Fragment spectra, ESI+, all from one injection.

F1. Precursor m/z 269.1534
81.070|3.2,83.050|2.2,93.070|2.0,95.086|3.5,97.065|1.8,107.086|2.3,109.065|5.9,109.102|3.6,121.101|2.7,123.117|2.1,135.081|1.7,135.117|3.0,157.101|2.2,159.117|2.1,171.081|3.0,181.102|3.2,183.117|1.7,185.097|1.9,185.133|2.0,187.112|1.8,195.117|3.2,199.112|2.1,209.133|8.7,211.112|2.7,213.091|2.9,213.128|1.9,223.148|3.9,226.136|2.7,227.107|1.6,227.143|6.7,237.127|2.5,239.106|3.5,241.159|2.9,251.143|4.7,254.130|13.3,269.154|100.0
Composition C18H21O2+; not identified further. Estimated probability 1.00. It comes off at 10.4 min.
Assigned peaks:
- 269.154 C18H21O2+ precursor
- 254.130 C17H18O2+•
- 251.143 C18H19O+ (H2O lost)
- 241.159 C17H21O+ (CO lost)
- 239.106 C16H15O2+ (C2H6 lost)
- 237.127 C17H17O+ (CH4O lost)
- 227.143 C16H19O+ (C2H2O lost)
- 227.107 C15H15O2+ (C3H6 lost)
- 226.136 C16H18O+•
- 223.148 C17H19+ (CH2O2 lost)
- 213.128 C15H17O+ (C3H4O lost)
- 213.091 C14H13O2+ (C4H8 lost)
- 211.112 C15H15O+ (C3H6O lost)
- 209.133 C16H17+ (C2H4O2 lost)
- 199.112 C14H15O+ (C4H6O lost)
- 195.117 C15H15+ (C3H6O2 lost)
- 187.112 C13H15O+ (C5H6O lost)
- 185.133 C14H17+ (C4H4O2 lost)
- 185.097 C13H13O+ (C5H8O lost)
- 183.117 C14H15+ (C4H6O2 lost)
- 181.102 C14H13+ (C4H8O2 lost)
- 171.081 C12H11O+ (C6H10O lost)
- 159.117 C12H15+
- 157.101 C12H13+
- 135.117 C10H15+
- 135.081 C9H11O+
- 123.117 C9H15+
- 121.101 C9H13+
- 109.102 C8H13+
- 109.065 C7H9O+
- 107.086 C8H11+
- 97.065 C6H9O+
- 95.086 C7H11+
- 93.070 C7H9+
- 83.050 C5H7O+
- 81.070 C6H9+

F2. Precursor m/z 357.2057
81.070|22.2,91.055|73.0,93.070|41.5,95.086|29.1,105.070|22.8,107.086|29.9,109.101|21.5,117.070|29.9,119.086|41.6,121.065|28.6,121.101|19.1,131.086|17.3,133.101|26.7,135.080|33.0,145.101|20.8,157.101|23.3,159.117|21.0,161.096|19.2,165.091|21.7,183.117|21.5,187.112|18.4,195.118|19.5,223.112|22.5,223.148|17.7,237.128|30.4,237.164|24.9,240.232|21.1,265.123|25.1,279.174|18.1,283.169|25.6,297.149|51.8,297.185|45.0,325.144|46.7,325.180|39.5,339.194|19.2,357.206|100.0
Composition C22H29O4+; not identified further. Estimated probability 1.00. It comes off at 10.4 min.
Assigned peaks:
- 357.206 C22H29O4+ precursor
- 325.180 C21H25O3+ (CH4O lost)
- 297.185 C20H25O2+ (C2H4O2 lost)
- 297.149 C19H21O3+ (C3H8O lost)
- 283.169 C19H23O2+ (C3H6O2 lost)
- 279.174 C20H23O+ (C2H6O3 lost)
- 237.164 C18H21+
- 237.128 C17H17O+
- 223.148 C17H19+
- 223.112 C16H15O+
- 195.118 C15H15+
- 187.112 C13H15O+
- 183.117 C14H15+
- 165.091 C10H13O2+
- 161.096 C11H13O+
- 159.117 C12H15+
- 157.101 C12H13+
- 145.101 C11H13+
- 135.080 C9H11O+
- 133.101 C10H13+
- 131.086 C10H11+
- 121.101 C9H13+
- 121.065 C8H9O+
- 119.086 C9H11+
- 117.070 C9H9+
- 109.101 C8H13+
- 107.086 C8H11+
- 105.070 C8H9+
- 95.086 C7H11+
- 93.070 C7H9+
- 91.055 C7H7+
- 81.070 C6H9+

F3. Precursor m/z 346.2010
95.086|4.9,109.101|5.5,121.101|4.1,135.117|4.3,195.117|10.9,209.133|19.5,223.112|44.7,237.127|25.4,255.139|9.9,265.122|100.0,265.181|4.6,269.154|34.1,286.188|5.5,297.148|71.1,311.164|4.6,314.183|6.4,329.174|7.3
Likely formula C20H24O4 ([M+NH4]+, ion C20H28NO4+). Estimated probability 0.98. It comes off at 10.3 min.
Assigned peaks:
- 311.164 C20H23O3+ (H2O + NH3 lost)
- 297.148 C19H21O3+ (CH7NO lost)
- 269.154 C18H21O2+ (C2H7NO2 lost)
- 265.181 C16H25O3+ (C4H3NO lost)
- 265.122 C18H17O2+ (C2H11NO2 lost)
- 255.139 C17H19O2+ (C3H9NO2 lost)
- 237.127 C17H17O+
- 209.133 C16H17+
- 195.117 C15H15+
- 135.117 C10H15+
- 121.101 C9H13+
- 109.101 C8H13+
- 95.086 C7H11+

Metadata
Source given for the study: environmental samples
Instrument: Q Exactive
Material: seawater dissolved organic matter
Setting: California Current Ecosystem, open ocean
Extract: solid-phase extraction, PPL cartridge
Dataset: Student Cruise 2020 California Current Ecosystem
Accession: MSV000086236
